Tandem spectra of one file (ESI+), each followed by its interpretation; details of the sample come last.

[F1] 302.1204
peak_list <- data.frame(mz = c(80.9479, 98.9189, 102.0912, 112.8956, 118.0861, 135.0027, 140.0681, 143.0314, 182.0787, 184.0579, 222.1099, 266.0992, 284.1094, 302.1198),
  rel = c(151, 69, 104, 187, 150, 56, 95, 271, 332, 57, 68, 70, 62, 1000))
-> Ion C11H21NNaO7+, likely [M+Na]+ of C11H21NO7; structure open. (p = 0.96). RT = 18 s.
Peaks:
- 302.1198 C11H21NNaO7+ (precursor)
- 284.1094 C11H19NNaO6+
- 222.1099 C10H17NNaO3+
- 184.0579 C6H11NNaO4+
- 182.0787 C7H13NNaO3+
- 143.0314 C4H8NaO4+
- 140.0681 C5H11NNaO2+
- 118.0861 C5H12NO2+
- 102.0912 C5H12NO+
Possible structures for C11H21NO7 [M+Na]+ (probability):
- CC(C)C(NC(C=O)C(O)C(O)C(O)CO)C(=O)O 0.21
- other 0.79

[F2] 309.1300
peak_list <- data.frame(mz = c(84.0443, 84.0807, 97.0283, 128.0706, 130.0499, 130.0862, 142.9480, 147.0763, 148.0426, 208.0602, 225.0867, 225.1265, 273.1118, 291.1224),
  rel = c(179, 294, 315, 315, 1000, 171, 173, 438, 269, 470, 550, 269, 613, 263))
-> Ion C11H21N2O8+, likely [M+H]+ of C11H20N2O8; structure open. Class: Carboxylic acids and derivatives. (p = 0.96). RT = 22 s.
Peaks:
- 225.0867 C10H13N2O4+
- 208.0602 C10H10NO4+
- 147.0763 C5H11N2O3+
- 130.0862 C6H12NO2+
- 130.0499 C5H8NO3+
- 128.0706 C6H10NO2+
- 97.0283 C5H5O2+
- 84.0807 C5H10N+
- 84.0443 C4H6NO+
Possible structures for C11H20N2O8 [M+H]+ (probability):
- NC(=O)CCC(NCC(=O)C(O)C(O)C(O)CO)C(=O)O 0.48
- other 0.52

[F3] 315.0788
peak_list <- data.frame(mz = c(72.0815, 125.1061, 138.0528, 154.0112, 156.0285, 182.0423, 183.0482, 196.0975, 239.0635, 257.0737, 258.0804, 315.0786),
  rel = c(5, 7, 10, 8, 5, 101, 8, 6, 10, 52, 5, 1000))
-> Neutral formula C10H16N2O8 ([M+Na]+); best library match EDTA, SMILES O=C(O)CN(CCN(CC(=O)O)CC(=O)O)CC(=O)O. Compound class: Organic acids and derivatives > Carboxylic acids and derivatives. RT = 31 s.
Peaks:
- 315.0786 C10H16N2NaO8+ (precursor)
- 257.0737 C8H14N2NaO6+
- 239.0635 C8H12N2NaO5+
- 182.0423 C6H9NNaO4+
- 156.0285 C6H6NO4+
- 154.0112 C4H5NNaO4+
- 138.0528 C5H9NNaO2+
- 72.0815 C4H10N+

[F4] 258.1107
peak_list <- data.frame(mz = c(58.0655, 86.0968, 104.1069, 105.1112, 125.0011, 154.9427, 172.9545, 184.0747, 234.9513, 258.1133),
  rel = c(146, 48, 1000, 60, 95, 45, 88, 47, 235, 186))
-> The ion is C8H21NO6P+. Class: Glycerophospholipids. (p = 0.99). RT = 33 s.
Peaks:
- 104.1069 C5H14NO+
- 86.0968 C5H12N+
- 58.0655 C3H8N+

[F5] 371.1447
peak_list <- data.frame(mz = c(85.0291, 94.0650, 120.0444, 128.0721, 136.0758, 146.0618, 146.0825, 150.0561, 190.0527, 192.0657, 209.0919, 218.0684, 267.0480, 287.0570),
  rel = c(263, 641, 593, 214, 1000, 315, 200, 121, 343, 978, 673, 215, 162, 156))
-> Ion C16H23N2O8+, likely [M+H]+ of C16H22N2O8; structure open. Class: Organooxygen compounds. (p = 0.97). RT = 36 s.
Peaks:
- 267.0480 C12H11O7+
- 218.0684 C11H10N2O3+•
- 209.0919 C10H13N2O3+
- 192.0657 C10H10NO3+
- 136.0758 C8H10NO+
- 120.0444 C7H6NO+
- 94.0650 C6H8N+
- 85.0291 C4H5O2+
Possible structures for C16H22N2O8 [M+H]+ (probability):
- NC(CC(=O)c1ccccc1NC1OC(CO)C(O)C(O)C1O)C(=O)O 0.19
- Nc1ccccc1C(=O)CC(NC1OC(CO)C(O)C(O)C1O)C(=O)O (in silico) 0.09
- Nc1ccccc1C(=O)CC(NCC(=O)C(O)C(O)C(O)CO)C(=O)O (in silico) 0.03
- other 0.69

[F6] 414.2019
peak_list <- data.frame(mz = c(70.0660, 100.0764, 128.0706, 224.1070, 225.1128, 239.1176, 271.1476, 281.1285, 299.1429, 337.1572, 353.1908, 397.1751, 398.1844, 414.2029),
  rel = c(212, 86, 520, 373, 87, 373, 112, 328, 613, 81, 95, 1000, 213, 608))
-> Best formula C18H34NO6P as [M+Na]+; not identified further. RT = 40 s.
Peaks:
- 414.2029 C18H34NNaO6P+ (precursor)
- 397.1751 C18H31NaO6P+
- 337.1572 C18H26O4P+
- 224.1070 C15H14NO+
- 128.0706 C6H10NO2+
- 100.0764 C5H10NO+
- 70.0660 C4H8N+

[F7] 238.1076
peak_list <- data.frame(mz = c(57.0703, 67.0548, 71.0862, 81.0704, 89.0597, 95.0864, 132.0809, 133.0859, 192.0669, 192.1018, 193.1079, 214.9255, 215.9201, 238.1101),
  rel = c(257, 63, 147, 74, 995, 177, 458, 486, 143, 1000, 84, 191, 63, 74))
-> Ion C12H16NO4+, likely [M+H]+ of C12H15NO4; structure open. Class: Carboxylic acids and derivatives. (p = 0.90). RT = 52 s.
Peaks:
- 238.1101 C12H16NO4+ (precursor)
- 192.1018 C11H14NO2+
- 133.0859 C6H13O3+
- 132.0809 C9H10N+
- 95.0864 C7H11+
- 89.0597 C4H9O2+
- 81.0704 C6H9+
- 71.0862 C5H11+
- 67.0548 C5H7+
- 57.0703 C4H9+
Possible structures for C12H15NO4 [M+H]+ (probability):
- 2-[(2-methoxyacetyl)amino]-3-phenylpropanoic acid, COCC(=O)NC(Cc1ccccc1)C(=O)O 0.30
- 2-(2-carboxyethylamino)-3-phenylpropanoic acid, O=C(O)CCNC(Cc1ccccc1)C(=O)O (in silico) 0.03
- other 0.67

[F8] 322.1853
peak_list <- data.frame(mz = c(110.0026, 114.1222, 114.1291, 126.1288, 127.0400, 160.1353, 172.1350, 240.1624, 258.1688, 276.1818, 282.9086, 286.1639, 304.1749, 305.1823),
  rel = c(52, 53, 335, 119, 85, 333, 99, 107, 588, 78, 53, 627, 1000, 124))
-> Ion C14H28NO7+, likely [M+H]+ of C14H27NO7; structure open. Class: Carboxylic acids and derivatives. (p = 0.99). RT = 88 s.
Peaks:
- 304.1749 C14H26NO6+
- 286.1639 C14H24NO5+
- 276.1818 C13H26NO5+
- 258.1688 C13H24NO4+
- 127.0400 C6H7O3+
- 126.1288 C8H16N+
Possible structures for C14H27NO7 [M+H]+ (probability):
- CCCCCCC(NCC1(O)OCC(O)C(O)C1O)C(=O)O (in silico) 0.14
- CCCCCCC(NCC(=O)C(O)C(O)C(O)CO)C(=O)O (in silico) 0.05
- other 0.81

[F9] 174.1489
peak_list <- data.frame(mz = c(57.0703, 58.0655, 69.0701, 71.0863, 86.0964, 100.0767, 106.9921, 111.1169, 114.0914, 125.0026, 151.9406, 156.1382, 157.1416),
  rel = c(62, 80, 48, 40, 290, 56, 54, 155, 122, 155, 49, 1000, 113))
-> Ion C9H20NO2+, likely [M+H]+ of C9H19NO2; structure open. (p = 0.84). RT = 120 s.
Peaks:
- 156.1382 C9H18NO+
- 114.0914 C6H12NO+
- 111.1169 C8H15+
- 100.0767 C5H10NO+
- 86.0964 C5H12N+
- 71.0863 C5H11+
- 69.0701 C5H9+
- 58.0655 C3H8N+
- 57.0703 C4H9+

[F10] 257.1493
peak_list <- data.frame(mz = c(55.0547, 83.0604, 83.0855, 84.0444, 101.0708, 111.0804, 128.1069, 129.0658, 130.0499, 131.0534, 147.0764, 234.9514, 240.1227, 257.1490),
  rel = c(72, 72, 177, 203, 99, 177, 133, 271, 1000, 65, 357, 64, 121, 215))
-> Ion C12H21N2O4+, likely [M+H]+ of C12H20N2O4; structure open. Class: Carboxylic acids and derivatives. (p = 0.74). RT = 130 s.
Peaks:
- 257.1490 C12H21N2O4+ (precursor)
- 240.1227 C12H18NO4+
- 147.0764 C5H11N2O3+
- 130.0499 C5H8NO3+
- 129.0658 C5H9N2O2+
- 128.1069 C7H14NO+
- 111.0804 C7H11O+
- 101.0708 C4H9N2O+
- 84.0444 C4H6NO+
- 83.0855 C6H11+
- 83.0604 C4H7N2+
- 55.0547 C4H7+
Possible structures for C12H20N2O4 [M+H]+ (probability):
- N(2)-[(2E)-3-methylhex-2-enoyl]-glutamine, CCCC(C)=CC(=O)NC(CCC(N)=O)C(=O)O 0.17
- 5-amino-2-(hept-2-enoylamino)-5-oxopentanoic acid, CCCCC=CC(=O)NC(CCC(N)=O)C(=O)O (in silico) 0.06
- other 0.77

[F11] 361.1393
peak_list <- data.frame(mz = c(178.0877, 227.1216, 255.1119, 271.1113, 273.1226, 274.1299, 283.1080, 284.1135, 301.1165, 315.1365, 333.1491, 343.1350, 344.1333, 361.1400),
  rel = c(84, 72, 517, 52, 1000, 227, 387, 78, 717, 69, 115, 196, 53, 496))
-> Ion C18H21N2O6+, likely [M+H]+ of C18H20N2O6; structure open. (p = 0.96). RT = 136 s.
Peaks:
- 361.1400 C18H21N2O6+ (precursor)
- 301.1165 C16H17N2O4+
- 283.1080 C16H15N2O3+
- 273.1226 C15H17N2O3+
- 255.1119 C15H15N2O2+
Possible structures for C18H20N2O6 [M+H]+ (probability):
- CC1=C(CCC(=O)O)C(=Cc2[nH]c(C=O)c(C)c2CCC(=O)O)NC1=O (in silico) 0.09
- Cc1c(-c2[nH]c(C=O)c(CCC(=O)O)c2C)[nH]c(C=O)c1CCC(=O)O (in silico) 0.03
- Cc1c(C=O)[nH]c(-c2[nH]c(C=O)c(C)c2CCC(=O)O)c1CCC(=O)O (in silico) 0.03
- other 0.85

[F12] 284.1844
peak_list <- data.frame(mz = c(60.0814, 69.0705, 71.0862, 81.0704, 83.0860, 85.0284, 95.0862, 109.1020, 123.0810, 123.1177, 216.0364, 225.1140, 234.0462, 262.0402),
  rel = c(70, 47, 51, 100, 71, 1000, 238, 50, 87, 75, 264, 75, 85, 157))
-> acylcarnitine; CAR 8:2; C15H25NO4; [M+H]+. RT = 136 s.
Peaks:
- 123.1177 C9H15+
- 123.0810 C8H11O+
- 109.1020 C8H13+
- 95.0862 C7H11+
- 85.0284 C4H5O2+
- 83.0860 C6H11+
- 81.0704 C6H9+
- 71.0862 C5H11+
- 69.0705 C5H9+
- 60.0814 C3H10N+

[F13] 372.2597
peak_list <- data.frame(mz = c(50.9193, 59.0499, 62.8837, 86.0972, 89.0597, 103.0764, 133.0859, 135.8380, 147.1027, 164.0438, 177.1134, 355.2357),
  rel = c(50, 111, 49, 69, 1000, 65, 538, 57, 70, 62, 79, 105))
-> Ion C16H38NO8+, likely [M+NH4]+ of C16H34O8; structure open. Class: Organooxygen compounds. (p = 0.98). RT = 137 s.
Peaks:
- 133.0859 C6H13O3+
- 103.0764 C5H11O2+
- 89.0597 C4H9O2+
- 59.0499 C3H7O+
Possible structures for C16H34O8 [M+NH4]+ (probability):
- COCCOCCOCCOCCOCCOCCOCCOC 0.08
- CC(O)COC(C)COCCOCCOCCOCCOCCO (in silico) 0.06
- OCCCOCCOCCOCCOCCOCCOCCCO 0.04
- other 0.82

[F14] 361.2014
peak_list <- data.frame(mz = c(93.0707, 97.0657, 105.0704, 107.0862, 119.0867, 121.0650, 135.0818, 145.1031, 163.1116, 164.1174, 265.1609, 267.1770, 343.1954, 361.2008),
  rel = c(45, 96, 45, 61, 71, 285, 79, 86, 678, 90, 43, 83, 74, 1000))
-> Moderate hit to Cortisone, CC12CCC(=O)C=C1CCC1C2C(=O)CC2(C)C1CCC2(O)C(=O)CO; C21H28O5 as [M+H]+. The formula is firmer than the structure. Compound class: Steroids and steroid derivatives. RT = 195 s.
Peaks:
- 361.2008 C21H29O5+ (precursor)
- 163.1116 C11H15O+
- 121.0650 C8H9O+
- 107.0862 C8H11+
- 105.0704 C8H9+
- 97.0657 C6H9O+
- 93.0707 C7H9+

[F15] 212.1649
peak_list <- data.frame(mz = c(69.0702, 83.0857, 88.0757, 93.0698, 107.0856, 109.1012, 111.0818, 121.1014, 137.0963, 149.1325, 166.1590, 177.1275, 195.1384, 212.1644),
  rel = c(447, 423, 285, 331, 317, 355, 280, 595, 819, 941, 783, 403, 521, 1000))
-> The ion is C12H22NO2+. (p = 1.00). RT = 197 s.
Peaks:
- 212.1644 C12H22NO2+ (precursor)
- 195.1384 C12H19O2+
- 177.1275 C12H17O+
- 166.1590 C11H20N+
- 149.1325 C11H17+
- 137.0963 C9H13O+
- 121.1014 C9H13+
- 109.1012 C8H13+
- 107.0856 C8H11+
- 93.0698 C7H9+
- 88.0757 C4H10NO+
- 83.0857 C6H11+
- 69.0702 C5H9+

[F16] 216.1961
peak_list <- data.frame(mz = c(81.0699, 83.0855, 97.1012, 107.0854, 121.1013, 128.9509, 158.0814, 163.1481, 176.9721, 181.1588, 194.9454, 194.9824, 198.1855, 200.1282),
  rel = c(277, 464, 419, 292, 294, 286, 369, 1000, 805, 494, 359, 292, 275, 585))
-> The ion is C12H26NO2+. (p = 1.00). RT = 202 s.
Peaks:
- 198.1855 C12H24NO+
- 181.1588 C12H21O+
- 163.1481 C12H19+
- 121.1013 C9H13+
- 107.0854 C8H11+
- 97.1012 C7H13+
- 83.0855 C6H11+
- 81.0699 C6H9+

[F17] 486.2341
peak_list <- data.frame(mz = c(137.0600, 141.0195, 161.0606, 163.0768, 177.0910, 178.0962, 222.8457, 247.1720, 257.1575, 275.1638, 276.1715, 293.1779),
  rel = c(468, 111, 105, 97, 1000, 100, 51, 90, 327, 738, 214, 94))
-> Ion C23H36NO10+, likely [M+NH4]+ of C23H32O10; structure open. (p = 0.96). RT = 206 s.
Peaks:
- 276.1715 C17H24O3+•
- 275.1638 C17H23O3+
- 177.0910 C11H13O2+
- 161.0606 C10H9O2+
- 137.0600 C8H9O2+

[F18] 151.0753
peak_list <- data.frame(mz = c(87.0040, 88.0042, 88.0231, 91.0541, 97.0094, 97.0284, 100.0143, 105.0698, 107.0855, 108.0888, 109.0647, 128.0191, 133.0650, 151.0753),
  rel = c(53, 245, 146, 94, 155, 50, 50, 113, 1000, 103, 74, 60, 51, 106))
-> Ion C9H11O2+, likely [M+H]+ of C9H10O2; structure open. Class: Benzene and substituted derivatives. (p = 0.97). RT = 210 s.
Peaks:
- 151.0753 C9H11O2+ (precursor)
- 133.0650 C9H9O+
- 109.0647 C7H9O+
- 107.0855 C8H11+
- 105.0698 C8H9+
- 97.0284 C5H5O2+
- 91.0541 C7H7+
Possible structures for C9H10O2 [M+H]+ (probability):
- 3,4-Dimethylbenzoic acid, Cc1ccc(C(=O)O)cc1C 0.21
- 2,3-dimethylbenzoic acid, Cc1cccc(C(=O)O)c1C 0.08
- 3,5-dimethylbenzoic acid, Cc1cc(C)cc(C(=O)O)c1 0.08
- 2,4-dimethylbenzoic acid, Cc1ccc(C(=O)O)c(C)c1 0.05
- other 0.58

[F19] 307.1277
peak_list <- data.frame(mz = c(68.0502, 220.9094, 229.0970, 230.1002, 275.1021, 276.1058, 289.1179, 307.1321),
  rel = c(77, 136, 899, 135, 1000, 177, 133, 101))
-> Ion C15H19N2O5+, likely [M+H]+ of C15H18N2O5; structure open. (p = 0.91). RT = 213 s.
Peaks:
- 307.1321 C15H19N2O5+ (precursor)
- 289.1179 C15H17N2O4+
- 275.1021 C14H15N2O4+
- 229.0970 C13H13N2O2+
- 68.0502 C4H6N+

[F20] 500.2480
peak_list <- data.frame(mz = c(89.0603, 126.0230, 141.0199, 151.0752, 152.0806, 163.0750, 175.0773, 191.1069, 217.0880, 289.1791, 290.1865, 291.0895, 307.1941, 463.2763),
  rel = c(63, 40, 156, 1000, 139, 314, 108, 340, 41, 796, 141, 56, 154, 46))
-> Ion C24H38NO10+, likely [M+NH4]+ of C24H34O10; structure open. (p = 0.96). RT = 216 s.
Peaks:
- 307.1941 C21H25NO+•
- 290.1865 C18H26O3+•
- 289.1791 C18H25O3+
- 191.1069 C12H15O2+
- 163.0750 C10H11O2+
- 151.0752 C9H11O2+
- 89.0603 C4H9O2+

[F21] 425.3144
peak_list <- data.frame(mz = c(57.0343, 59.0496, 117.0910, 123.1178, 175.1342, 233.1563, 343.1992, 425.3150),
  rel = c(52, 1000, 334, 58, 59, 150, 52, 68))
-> PPG (7), CC(O)COC(C)COC(C)COC(C)COC(C)COC(C)COC(C)CO; C21H44O8, [M+H]+. No standard was run. Class: Organooxygen compounds. (p = 0.95). RT = 219 s.
Peaks:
- 425.3150 C21H45O8+ (precursor)
- 123.1178 C9H15+
- 117.0910 C6H13O2+
- 59.0496 C3H7O+
- 57.0343 C3H5O+
Possible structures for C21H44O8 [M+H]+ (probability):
- PPG (7), CC(O)COC(C)COC(C)COC(C)COC(C)COC(C)COC(C)CO 0.95
- other 0.05

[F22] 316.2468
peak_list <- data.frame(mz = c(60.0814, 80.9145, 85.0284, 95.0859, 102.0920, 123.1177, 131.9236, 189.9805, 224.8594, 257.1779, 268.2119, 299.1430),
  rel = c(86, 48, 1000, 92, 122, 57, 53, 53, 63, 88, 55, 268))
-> The ion is C17H34NO4+. Class: Fatty Acyls. (p = 1.00). RT = 223 s.
Peaks:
- 123.1177 C9H15+
- 102.0920 C5H12NO+
- 95.0859 C7H11+
- 85.0284 C4H5O2+
- 60.0814 C3H10N+

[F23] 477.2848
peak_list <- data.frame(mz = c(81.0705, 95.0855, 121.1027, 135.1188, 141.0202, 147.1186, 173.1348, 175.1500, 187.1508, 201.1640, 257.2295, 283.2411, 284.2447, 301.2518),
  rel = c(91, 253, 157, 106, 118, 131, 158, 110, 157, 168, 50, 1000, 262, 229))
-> The ion is C27H41O7+. (p = 0.91). RT = 228 s.
Peaks:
- 301.2518 C21H33O+
- 283.2411 C21H31+
- 201.1640 C15H21+
- 95.0855 C7H11+
- 81.0705 C6H9+
Possible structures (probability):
- CC(OC1OC(C(=O)O)C(O)C(O)C1O)C1CCC2C3CC(O)C4CC(O)CCC4(C)C3CCC12C as [M+H-2H2O]+ 0.18
- CC(=O)C1CCC2C3CCC4CC(OC5OC(C(=O)O)C(O)C(O)C5O)CCC4(C)C3CCC12C as [M+H-H2O]+ (in silico) 0.12
- other 0.70

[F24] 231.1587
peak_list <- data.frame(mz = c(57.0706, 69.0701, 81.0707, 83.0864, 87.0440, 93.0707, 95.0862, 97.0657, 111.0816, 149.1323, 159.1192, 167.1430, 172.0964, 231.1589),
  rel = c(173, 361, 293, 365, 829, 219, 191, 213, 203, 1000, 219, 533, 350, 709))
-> Ion C12H23O4+, likely [M+H]+ of C12H22O4; structure open. (p = 0.94). RT = 229 s.
Peaks:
- 231.1589 C12H23O4+ (precursor)
- 167.1430 C11H19O+
- 149.1323 C11H17+
- 97.0657 C6H9O+
- 95.0862 C7H11+
- 93.0707 C7H9+
- 87.0440 C4H7O2+
- 83.0864 C6H11+
- 81.0707 C6H9+
- 69.0701 C5H9+
- 57.0706 C4H9+
Possible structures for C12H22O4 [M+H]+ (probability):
- Dodecanedioic acid, O=C(O)CCCCCCCCCCC(=O)O 0.33
- other 0.67

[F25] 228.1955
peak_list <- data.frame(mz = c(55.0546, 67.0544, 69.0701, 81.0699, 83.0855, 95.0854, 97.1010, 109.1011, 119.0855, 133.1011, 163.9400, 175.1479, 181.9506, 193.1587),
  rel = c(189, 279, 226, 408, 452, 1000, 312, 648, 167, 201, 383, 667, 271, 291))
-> The ion is C13H26NO2+. Class: Fatty Acyls. (p = 1.00). RT = 239 s.
Peaks:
- 193.1587 C13H21O+
- 175.1479 C13H19+
- 133.1011 C10H13+
- 119.0855 C9H11+
- 109.1011 C8H13+
- 97.1010 C7H13+
- 95.0854 C7H11+
- 83.0855 C6H11+
- 81.0699 C6H9+
- 69.0701 C5H9+
- 67.0544 C5H7+
- 55.0546 C4H7+

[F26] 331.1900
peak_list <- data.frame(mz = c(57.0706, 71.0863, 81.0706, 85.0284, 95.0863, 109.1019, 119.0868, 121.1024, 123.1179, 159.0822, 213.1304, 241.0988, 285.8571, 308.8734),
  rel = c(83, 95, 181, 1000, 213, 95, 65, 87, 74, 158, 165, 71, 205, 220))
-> The ion is C20H27O4+. (p = 0.97). RT = 247 s.
Peaks:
- 123.1179 C9H15+
- 109.1019 C8H13+
- 95.0863 C7H11+
- 85.0284 C4H5O2+
- 81.0706 C6H9+
- 71.0863 C5H11+
- 57.0706 C4H9+

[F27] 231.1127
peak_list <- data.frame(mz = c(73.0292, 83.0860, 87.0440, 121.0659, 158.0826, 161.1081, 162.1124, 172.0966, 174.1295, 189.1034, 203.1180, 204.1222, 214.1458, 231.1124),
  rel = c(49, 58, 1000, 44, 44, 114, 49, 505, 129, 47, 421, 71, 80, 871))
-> The ion is C13H15N2O2+. (p = 0.96). RT = 259 s.
Peaks:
- 231.1124 C13H15N2O2+ (precursor)
- 203.1180 C12H15N2O+
- 189.1034 C11H13N2O+
- 161.1081 C10H13N2+
- 121.0659 C8H9O+
- 87.0440 C4H7O2+
- 83.0860 C6H11+
- 73.0292 C3H5O2+

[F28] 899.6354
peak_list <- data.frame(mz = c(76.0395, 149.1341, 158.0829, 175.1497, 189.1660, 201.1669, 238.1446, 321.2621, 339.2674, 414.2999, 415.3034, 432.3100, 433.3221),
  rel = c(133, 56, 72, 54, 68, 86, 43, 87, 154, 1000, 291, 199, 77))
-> The ion is C52H87N2O10+. Class: Steroids and steroid derivatives. (p = 1.00). RT = 262 s.
Peaks:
- 433.3221 C29H41N2O+
- 432.3100 C26H42NO4+
- 414.2999 C26H40NO3+
- 339.2674 C24H35O+
- 321.2621 C17H37O5+
- 238.1446 C13H20NO3+
- 76.0395 C2H6NO2+
Possible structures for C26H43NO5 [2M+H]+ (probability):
- Glycoursodeoxycholic acid, CC(CCC(=O)NCC(=O)O)C1CCC2C3C(O)CC4CC(O)CCC4(C)C3CCC12C 0.30
- glycodeoxycholic acid, CC(CCC(=O)NCC(=O)O)C1CCC2C3CCC4CC(O)CCC4(C)C3CC(O)C12C 0.06
- Glycohyodeoxycholic acid, CC(CCC(=O)NCC(=O)O)C1CCC2C3CC(O)C4CC(O)CCC4(C)C3CCC12C 0.05
- other 0.59

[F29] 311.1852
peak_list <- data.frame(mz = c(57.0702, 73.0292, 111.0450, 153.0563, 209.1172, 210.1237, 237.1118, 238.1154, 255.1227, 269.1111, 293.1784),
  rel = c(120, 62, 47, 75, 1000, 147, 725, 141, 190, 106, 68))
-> Ion formula probably C17H27O5+. (p = 0.83). RT = 268 s.
Peaks:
- 255.1227 C13H19O5+
- 237.1118 C13H17O4+
- 210.1237 C12H18O3+•
- 209.1172 C12H17O3+
- 111.0450 C6H7O2+
- 73.0292 C3H5O2+
- 57.0702 C4H9+

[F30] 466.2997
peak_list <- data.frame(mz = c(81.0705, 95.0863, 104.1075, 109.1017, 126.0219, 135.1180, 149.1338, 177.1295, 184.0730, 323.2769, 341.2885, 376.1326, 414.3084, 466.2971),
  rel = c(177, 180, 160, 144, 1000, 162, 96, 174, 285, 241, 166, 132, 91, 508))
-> [M+H-H2O]+ of C26H45NO5S: Taurolithocholic acid, CC(CCC(=O)NCCS(=O)(=O)O)C1CCC2C3CCC4CC(O)CCC4(C)C3CCC12C, or an isomer much like it. Class: Steroids and steroid derivatives. (p = 0.95). RT = 270 s.
Peaks:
- 466.2971 C26H44NO4S+ (precursor)
- 341.2885 C21H41OS+
- 323.2769 C21H39S+
- 184.0730 C9H12O4+•
- 177.1295 C9H21OS+
- 126.0219 C2H8NO3S+
- 109.1017 C8H13+
- 104.1075 C5H14NO+
- 95.0863 C7H11+
- 81.0705 C6H9+
Possible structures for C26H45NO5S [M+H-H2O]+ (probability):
- Taurolithocholic acid, CC(CCC(=O)NCCS(=O)(=O)O)C1CCC2C3CCC4CC(O)CCC4(C)C3CCC12C 0.47
- CC(CCC(=O)NCCS(=O)(=O)O)C1CCC2C3CCC4CC(O)CCC4(C)C3CC(C)C12 0.03
- other 0.50

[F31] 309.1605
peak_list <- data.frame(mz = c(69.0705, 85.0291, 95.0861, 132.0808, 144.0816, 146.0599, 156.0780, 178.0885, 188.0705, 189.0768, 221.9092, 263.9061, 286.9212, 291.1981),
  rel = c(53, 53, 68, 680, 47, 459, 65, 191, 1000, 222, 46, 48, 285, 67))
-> Ion formula probably C19H21N2O2+. (p = 0.57). RT = 279 s.
Peaks:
- 188.0705 C11H10NO2+
- 146.0599 C9H8NO+
- 144.0816 C10H10N+
- 132.0808 C9H10N+
- 95.0861 C7H11+
- 85.0291 C4H5O2+
- 69.0705 C5H9+

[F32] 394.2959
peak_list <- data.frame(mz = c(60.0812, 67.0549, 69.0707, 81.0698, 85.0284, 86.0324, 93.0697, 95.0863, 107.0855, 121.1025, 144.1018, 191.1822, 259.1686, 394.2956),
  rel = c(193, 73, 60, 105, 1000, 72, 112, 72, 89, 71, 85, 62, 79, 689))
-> The ion is C23H40NO4+. Class: Fatty Acyls. (p = 1.00). RT = 279 s.
Peaks:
- 394.2956 C23H40NO4+ (precursor)
- 144.1018 C7H14NO2+
- 107.0855 C8H11+
- 95.0863 C7H11+
- 93.0697 C7H9+
- 85.0284 C4H5O2+
- 81.0698 C6H9+
- 69.0707 C5H9+
- 67.0549 C5H7+
- 60.0812 C3H10N+

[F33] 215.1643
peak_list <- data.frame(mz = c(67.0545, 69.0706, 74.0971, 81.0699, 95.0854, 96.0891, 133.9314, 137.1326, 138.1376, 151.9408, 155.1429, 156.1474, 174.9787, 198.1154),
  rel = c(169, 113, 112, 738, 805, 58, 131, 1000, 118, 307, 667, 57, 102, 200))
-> Ion C12H23O3+, likely [M+H]+ of C12H22O3; structure open. (p = 0.94). RT = 282 s.
Peaks:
- 155.1429 C10H19O+
- 137.1326 C10H17+
- 95.0854 C7H11+
- 81.0699 C6H9+
- 69.0706 C5H9+
- 67.0545 C5H7+
Possible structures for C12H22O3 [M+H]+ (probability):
- CCCCCCC1CC(OC(C)=O)CO1 0.40
- 9-oxodecyl acetate, CC(=O)CCCCCCCCOC(C)=O 0.04
- other 0.56

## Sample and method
Organism or sample type: Homo sapiens
Acquired on: Q Exactive
Preparation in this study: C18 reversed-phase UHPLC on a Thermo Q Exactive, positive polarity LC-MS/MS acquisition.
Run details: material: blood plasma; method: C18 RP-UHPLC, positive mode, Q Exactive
Dataset: ONR HumanStudy
Keywords: Sleep
